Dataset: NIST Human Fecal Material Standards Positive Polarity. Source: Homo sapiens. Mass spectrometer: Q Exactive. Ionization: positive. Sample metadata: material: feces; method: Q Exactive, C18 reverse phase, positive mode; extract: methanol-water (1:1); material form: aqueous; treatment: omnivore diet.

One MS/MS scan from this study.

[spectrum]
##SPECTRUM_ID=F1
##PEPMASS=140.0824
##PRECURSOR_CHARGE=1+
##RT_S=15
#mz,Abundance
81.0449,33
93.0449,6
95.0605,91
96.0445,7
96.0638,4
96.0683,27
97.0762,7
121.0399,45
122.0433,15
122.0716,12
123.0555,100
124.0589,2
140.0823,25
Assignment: Composition C6H10N3O+; not identified further. Estimated probability 0.98.
Fragment ions: 140.0823 = C6H10N3O+ (precursor) | 123.0555 = C6H7N2O+ (NH3 lost) | 122.0716 = C6H8N3+ (H2O lost) | 97.0762 = C5H9N2+ (HNCO lost) | 96.0445 = C5H6NO+ (CH4N2 lost) | 95.0605 = C5H7N2+ (CH3NO lost) | 93.0449 = C5H5N2+ (CH5NO lost) | 81.0449 = C4H5N2+ (C2H5NO lost)
